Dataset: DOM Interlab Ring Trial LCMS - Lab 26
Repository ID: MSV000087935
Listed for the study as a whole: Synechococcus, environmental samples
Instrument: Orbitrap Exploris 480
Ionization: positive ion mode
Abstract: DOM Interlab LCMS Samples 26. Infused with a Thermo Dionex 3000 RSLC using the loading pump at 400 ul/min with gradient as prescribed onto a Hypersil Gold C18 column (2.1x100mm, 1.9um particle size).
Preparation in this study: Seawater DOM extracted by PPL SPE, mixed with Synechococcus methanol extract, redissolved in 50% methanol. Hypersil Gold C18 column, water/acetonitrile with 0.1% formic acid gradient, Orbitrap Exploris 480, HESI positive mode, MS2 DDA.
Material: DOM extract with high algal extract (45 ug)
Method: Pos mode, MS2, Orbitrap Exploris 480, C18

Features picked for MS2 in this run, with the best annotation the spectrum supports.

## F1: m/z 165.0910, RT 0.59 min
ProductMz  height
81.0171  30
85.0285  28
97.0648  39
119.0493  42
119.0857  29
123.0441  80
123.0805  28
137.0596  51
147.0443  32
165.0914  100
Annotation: Composition C10H13O2+; not identified further. Confidence 1.00.
Possible structures for C10H12O2 [M+H]+ (probability): hinokitiol, CC(C)c1cccc(=O)c(O)c1 (0.12); something else (0.88)
Annotated peaks: 85.0285 C4H5O2+ (loss of C6H8); 97.0648 C6H9O+ (loss of C4H4O); 119.0493 C8H7O+ (loss of C2H6O); 119.0857 C9H11+ (loss of CH2O2); 123.0441 C7H7O2+ (loss of C3H6); 137.0596 C8H9O2+ (loss of C2H4); 165.0914 precursor

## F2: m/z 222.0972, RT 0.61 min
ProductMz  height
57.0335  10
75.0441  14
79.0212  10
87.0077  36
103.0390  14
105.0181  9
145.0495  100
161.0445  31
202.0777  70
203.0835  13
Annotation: C8H16NO6+; most likely C8H12O6 as [M+NH4]+. No structure assigned. Confidence 0.98.
Annotated peaks: 57.0335 C3H5O+; 75.0441 C3H7O2+; 87.0077 C3H3O3+; 103.0390 C4H7O3+; 105.0181 C3H5O4+; 145.0495 C6H9O4+ (loss of C2H7NO2); 161.0445 C6H9O5+ (loss of C2H7NO)

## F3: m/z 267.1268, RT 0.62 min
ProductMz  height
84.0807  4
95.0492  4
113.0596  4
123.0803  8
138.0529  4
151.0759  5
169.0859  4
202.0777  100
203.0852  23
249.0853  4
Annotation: Unknown.

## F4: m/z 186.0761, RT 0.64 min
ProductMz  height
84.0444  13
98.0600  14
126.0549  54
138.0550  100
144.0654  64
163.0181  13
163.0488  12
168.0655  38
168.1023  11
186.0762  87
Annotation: Composition C8H12NO4+; not identified further. Confidence 1.00.
Annotated peaks: 84.0444 C4H6NO+; 98.0600 C5H8NO+ (loss of C3H4O3); 126.0549 C6H8NO2+ (loss of C2H4O2); 138.0550 C7H8NO2+ (loss of CH4O2); 144.0654 C6H10NO3+ (loss of C2H2O); 168.0655 C8H10NO3+ (loss of H2O); 186.0762 precursor

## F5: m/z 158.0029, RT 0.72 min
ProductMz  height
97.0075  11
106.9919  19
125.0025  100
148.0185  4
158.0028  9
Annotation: Unknown.

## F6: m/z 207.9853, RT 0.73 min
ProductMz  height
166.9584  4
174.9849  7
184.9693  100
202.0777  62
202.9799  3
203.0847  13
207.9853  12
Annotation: Not annotated.

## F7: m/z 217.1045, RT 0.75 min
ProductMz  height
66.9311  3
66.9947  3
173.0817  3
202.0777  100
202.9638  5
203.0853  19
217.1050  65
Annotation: Unassigned.

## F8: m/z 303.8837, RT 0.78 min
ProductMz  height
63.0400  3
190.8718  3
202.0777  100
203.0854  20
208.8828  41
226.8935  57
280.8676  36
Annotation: Unassigned.

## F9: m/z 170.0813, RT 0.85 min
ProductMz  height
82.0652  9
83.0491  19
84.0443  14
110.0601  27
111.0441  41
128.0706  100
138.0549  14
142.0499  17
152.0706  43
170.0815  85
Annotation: Composition C8H12NO3+; not identified further. Confidence 1.00.
Annotated peaks: 82.0652 C5H8N+ (loss of C3H4O3); 83.0491 C5H7O+ (loss of C3H5NO2); 84.0443 C4H6NO+ (loss of C4H6O2); 110.0601 C6H8NO+ (loss of C2H4O2); 111.0441 C6H7O2+ (loss of C2H5NO); 128.0706 C6H10NO2+ (loss of C2H2O); 138.0549 C7H8NO2+ (loss of CH4O); 142.0499 C6H8NO3+ (loss of C2H4); 152.0706 C8H10NO2+ (loss of H2O); 170.0815 precursor

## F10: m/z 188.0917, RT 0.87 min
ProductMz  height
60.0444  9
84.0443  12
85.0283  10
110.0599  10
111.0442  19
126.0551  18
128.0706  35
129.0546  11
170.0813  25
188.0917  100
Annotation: Composition C8H14NO4+; not identified further. Confidence 1.00.
Annotated peaks: 60.0444 C2H6NO+; 84.0443 C4H6NO+; 85.0283 C4H5O2+; 110.0599 C6H8NO+ (loss of C2H6O3); 111.0442 C6H7O2+ (loss of C2H7NO2); 126.0551 C6H8NO2+ (loss of C2H6O2); 128.0706 C6H10NO2+ (loss of C2H4O2); 129.0546 C6H9O3+ (loss of C2H5NO); 170.0813 C8H12NO3+ (loss of H2O); 188.0917 precursor

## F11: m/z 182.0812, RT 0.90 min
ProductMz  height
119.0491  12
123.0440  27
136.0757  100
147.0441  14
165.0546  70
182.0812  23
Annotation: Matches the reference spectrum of Tyrosine. Formula C9H11NO3, ion [M+H]+, structure NC(Cc1ccc(O)cc1)C(=O)O.
Annotated peaks: 119.0491 C8H7O+ (loss of CH5NO2); 123.0440 C7H7O2+ (loss of C2H5NO); 136.0757 C8H10NO+ (loss of CH2O2); 147.0441 C9H7O2+ (loss of H2O + NH3); 165.0546 C9H9O3+ (loss of NH3); 182.0812 precursor

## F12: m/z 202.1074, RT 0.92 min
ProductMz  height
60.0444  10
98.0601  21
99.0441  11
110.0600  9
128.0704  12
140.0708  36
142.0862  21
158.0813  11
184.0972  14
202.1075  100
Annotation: Composition C9H16NO4+; not identified further. Confidence 1.00.
Annotated peaks: 60.0444 C2H6NO+; 98.0601 C5H8NO+; 99.0441 C5H7O2+; 110.0600 C6H8NO+ (loss of C3H8O3); 128.0704 C6H10NO2+ (loss of C3H6O2); 140.0708 C7H10NO2+ (loss of C2H6O2); 142.0862 C7H12NO2+ (loss of C2H4O2); 158.0813 C7H12NO3+ (loss of C2H4O); 184.0972 C9H14NO3+ (loss of H2O); 202.1075 precursor

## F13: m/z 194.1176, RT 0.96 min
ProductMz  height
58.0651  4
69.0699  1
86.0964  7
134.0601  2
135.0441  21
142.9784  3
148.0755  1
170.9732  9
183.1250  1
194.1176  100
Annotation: C11H16NO2+; most likely C11H15NO2 as [M+H]+. No structure assigned. Confidence 0.95.
Annotated peaks: 58.0651 C3H8N+; 69.0699 C5H9+; 86.0964 C5H12N+; 134.0601 C8H8NO+ (loss of C3H8O); 135.0441 C8H7O2+ (loss of C3H9N); 148.0755 C9H10NO+ (loss of C2H6O); 194.1176 precursor

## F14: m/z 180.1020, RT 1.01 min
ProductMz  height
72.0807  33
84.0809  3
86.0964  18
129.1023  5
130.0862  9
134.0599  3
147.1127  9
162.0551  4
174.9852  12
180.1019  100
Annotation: Composition C10H14NO2+; not identified further. Confidence 0.93.
Annotated peaks: 72.0807 C4H10N+; 84.0809 C5H10N+ (loss of C5H4O2); 130.0862 C6H12NO2+ (loss of C4H2); 134.0599 C8H8NO+ (loss of C2H6O); 180.1019 precursor

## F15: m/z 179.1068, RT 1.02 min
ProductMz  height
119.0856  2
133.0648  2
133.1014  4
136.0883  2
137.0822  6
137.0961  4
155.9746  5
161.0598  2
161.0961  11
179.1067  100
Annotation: Composition C11H15O2+; not identified further. Confidence 0.99.
Annotated peaks: 119.0856 C9H11+ (loss of C2H4O2); 133.0648 C9H9O+ (loss of C2H6O); 133.1014 C10H13+ (loss of CH2O2); 136.0883 C9H12O+•; 137.0961 C9H13O+ (loss of C2H2O); 161.0961 C11H13O+ (loss of H2O); 179.1067 precursor

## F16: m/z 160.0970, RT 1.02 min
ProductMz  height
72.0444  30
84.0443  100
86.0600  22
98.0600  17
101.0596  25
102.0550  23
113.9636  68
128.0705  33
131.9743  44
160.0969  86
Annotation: Composition C7H14NO3+; not identified further. Confidence 1.00.
Annotated peaks: 72.0444 C3H6NO+ (loss of C4H8O2); 84.0443 C4H6NO+ (loss of C3H8O2); 86.0600 C4H8NO+ (loss of C3H6O2); 98.0600 C5H8NO+ (loss of C2H6O2); 101.0596 C5H9O2+ (loss of C2H5NO); 102.0550 C4H8NO2+ (loss of C3H6O); 128.0705 C6H10NO2+ (loss of CH4O); 160.0969 precursor

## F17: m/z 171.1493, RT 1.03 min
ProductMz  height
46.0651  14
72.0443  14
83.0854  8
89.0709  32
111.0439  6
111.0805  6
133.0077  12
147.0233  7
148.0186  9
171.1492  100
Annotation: C9H19N2O+; most likely C9H18N2O as [M+H]+. No structure assigned. Confidence 0.94.
Annotated peaks: 46.0651 C2H8N+; 72.0443 C3H6NO+ (loss of C6H13N); 83.0854 C6H11+ (loss of C3H8N2O); 89.0709 C3H9N2O+ (loss of C6H10); 111.0805 C7H11O+ (loss of C2H8N2); 171.1492 precursor

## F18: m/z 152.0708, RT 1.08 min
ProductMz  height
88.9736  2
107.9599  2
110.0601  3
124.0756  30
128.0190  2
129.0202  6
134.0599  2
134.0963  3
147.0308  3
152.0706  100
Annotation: Composition C8H10NO2+; not identified further. This ion alone may not settle the call. Confidence 0.97.
Annotated peaks: 110.0601 C6H8NO+ (loss of C2H2O); 124.0756 C7H10NO+ (loss of CO); 134.0599 C8H8NO+ (loss of H2O); 152.0706 precursor

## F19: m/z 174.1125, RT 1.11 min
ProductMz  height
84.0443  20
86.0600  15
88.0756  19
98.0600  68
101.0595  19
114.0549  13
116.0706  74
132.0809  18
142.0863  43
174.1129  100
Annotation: Composition C8H16NO3+; not identified further. Confidence 0.98.
Annotated peaks: 84.0443 C4H6NO+ (loss of C4H10O2); 86.0600 C4H8NO+ (loss of C4H8O2); 88.0756 C4H10NO+ (loss of C4H6O2); 98.0600 C5H8NO+ (loss of C3H8O2); 101.0595 C5H9O2+ (loss of C3H7NO); 114.0549 C5H8NO2+ (loss of C3H8O); 116.0706 C5H10NO2+ (loss of C3H6O); 142.0863 C7H12NO2+ (loss of CH4O); 174.1129 precursor

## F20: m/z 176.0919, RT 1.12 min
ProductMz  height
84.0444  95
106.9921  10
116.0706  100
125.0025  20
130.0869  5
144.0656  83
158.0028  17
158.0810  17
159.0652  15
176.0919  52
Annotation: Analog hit: Glutamic acid gamma methyl ester | COC(=O)CCC(N)C(=O)O | [M+H]+ | delta +14.0157 | +CH2. 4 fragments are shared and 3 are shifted. So [M+H]+ of C7H13NO4. Most simply one more CH2 (methylated form or homolog), position undetermined. The formula is firmer than the structure.
Annotated peaks: 84.0444 C4H6NO+ (loss of C3H8O3); 116.0706 C5H10NO2+ (loss of C2H4O2); 130.0869 C6H12NO2+ (loss of CH2O2); 144.0656 C6H10NO3+ (loss of CH4O); 158.0810 C7H12NO3+ (loss of H2O); 159.0652 C7H11O4+ (loss of NH3); 176.0919 precursor
